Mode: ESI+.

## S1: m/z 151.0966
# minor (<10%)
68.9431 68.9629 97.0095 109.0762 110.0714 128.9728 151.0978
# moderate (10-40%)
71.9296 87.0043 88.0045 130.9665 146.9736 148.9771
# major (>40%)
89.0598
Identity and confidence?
C6H15O4+; most likely C6H14O4 as [M+H]+. No structure assigned. RT 7.5 min.
Structure candidates for C6H14O4 [M+H]+, most likely first: Triethylene glycol, OCCOCCOCCO: 0.47; not listed: 0.53

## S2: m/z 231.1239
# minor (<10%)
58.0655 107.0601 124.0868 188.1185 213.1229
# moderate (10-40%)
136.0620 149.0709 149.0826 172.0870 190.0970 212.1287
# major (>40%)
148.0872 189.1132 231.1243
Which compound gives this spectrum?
Main product ions: 189.1132 C10H13N4+, 149.0826 C7H9N4+, 149.0709 C8H9N2O+, 148.0872 C8H10N3+. The ion is C12H15N4O+. RT 11.7 min.

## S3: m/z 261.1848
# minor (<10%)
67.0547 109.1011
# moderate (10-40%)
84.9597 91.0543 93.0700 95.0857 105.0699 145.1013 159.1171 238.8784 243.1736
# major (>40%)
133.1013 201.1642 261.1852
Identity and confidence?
Peaks explained: 201.1642 C15H21+, 133.1013 C10H13+. The ion is C17H25O2+. RT 6.6 min.

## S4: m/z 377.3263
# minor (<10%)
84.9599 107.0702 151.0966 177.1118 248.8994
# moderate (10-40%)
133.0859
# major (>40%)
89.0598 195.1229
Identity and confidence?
Assigned ions: 195.1229 C8H19O5+, 151.0966 C6H15O4+. C21H45O5+; most likely C21H44O5 as [M+H]+. No structure assigned. Class: Organooxygen compounds. RT 7.5 min.
Structure candidates for C21H44O5 [M+H]+, most likely first: 2-[2-[2-(2-tridecoxyethoxy)ethoxy]ethoxy]ethanol, CCCCCCCCCCCCCOCCOCCOCCOCCO: 0.46; 2-[2-[2-[2-(11-methyldodecoxy)ethoxy]ethoxy]ethoxy]ethanol, CC(C)CCCCCCCCCCOCCOCCOCCOCCO: 0.03; not listed: 0.51

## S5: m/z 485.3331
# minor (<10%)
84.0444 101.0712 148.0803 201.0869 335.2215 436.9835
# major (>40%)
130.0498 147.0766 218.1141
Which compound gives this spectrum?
Fragments: 147.0766 C5H11N2O3+, 130.0498 C5H8NO3+. C24H45N4O6+; most likely C24H44N4O6 as [M+H]+. No structure assigned. Class: Carboxylic acids and derivatives. RT 5.7 min.
Structure candidates for C24H44N4O6 [M+H]+, most likely first: CCCCCCCCCCCCCC(=O)NCC(=O)NC(C)C(=O)NC(CCC(N)=O)C(=O)O: 0.49; not listed: 0.51

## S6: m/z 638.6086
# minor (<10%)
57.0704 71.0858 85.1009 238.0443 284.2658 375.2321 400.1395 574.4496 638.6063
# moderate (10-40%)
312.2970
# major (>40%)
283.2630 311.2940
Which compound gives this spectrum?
Main product ions: 311.2940 C20H39O2+, 283.2630 C18H35O2+, 57.0704 C4H9+. The ion is C40H80NO4+. RT 8.9 min.

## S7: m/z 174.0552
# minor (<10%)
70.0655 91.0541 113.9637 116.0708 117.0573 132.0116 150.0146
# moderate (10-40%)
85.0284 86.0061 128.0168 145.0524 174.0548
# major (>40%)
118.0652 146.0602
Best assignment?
Fragments: 146.0602 C9H8NO+, 118.0652 C8H8N+, 91.0541 C7H7+, 85.0284 C4H5O2+. The ion is C10H8NO2+. RT 0.7 min.

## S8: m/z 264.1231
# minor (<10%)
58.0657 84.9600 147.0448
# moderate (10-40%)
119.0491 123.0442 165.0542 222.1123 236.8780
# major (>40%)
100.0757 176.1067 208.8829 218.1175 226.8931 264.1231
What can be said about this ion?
Fragments: 222.1123 C12H16NO3+, 218.1175 C13H16NO2+, 176.1067 C11H14NO+, 123.0442 C7H7O2+, 119.0491 C8H7O+, 100.0757 C5H10NO+. C14H18NO4+; most likely C14H17NO4 as [M+H]+. No structure assigned. Class: Carboxylic acids and derivatives. RT 3.2 min.
Structure candidates for C14H17NO4 [M+H]+, most likely first: CC(=O)C=C(C)NC(Cc1ccc(O)cc1)C(=O)O (in silico): 0.11; not listed: 0.89

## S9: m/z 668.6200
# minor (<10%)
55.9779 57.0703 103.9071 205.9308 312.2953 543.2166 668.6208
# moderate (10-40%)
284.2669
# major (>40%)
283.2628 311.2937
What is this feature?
Fragment formulas: 311.2937 C20H39O2+, 283.2628 C18H35O2+. Ion formula probably C41H82NO5+. RT 8.3 min.

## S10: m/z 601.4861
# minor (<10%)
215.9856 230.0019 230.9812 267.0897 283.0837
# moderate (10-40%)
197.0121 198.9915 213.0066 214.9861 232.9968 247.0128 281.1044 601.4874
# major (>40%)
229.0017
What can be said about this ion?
Unassigned. RT 11.6 min.

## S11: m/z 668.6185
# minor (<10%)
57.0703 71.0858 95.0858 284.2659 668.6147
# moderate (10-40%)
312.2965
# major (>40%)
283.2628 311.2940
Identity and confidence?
Assigned ions: 311.2940 C20H39O2+, 283.2628 C18H35O2+. Ion formula probably C41H82NO5+. RT 8.8 min.

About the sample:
Source: Mus musculus
Instrument: Q Exactive
Preparation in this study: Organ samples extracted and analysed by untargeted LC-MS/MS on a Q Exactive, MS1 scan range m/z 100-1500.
Sex: female
Material: spleen
Dataset: ABX 3D Mouse Plates 22-28
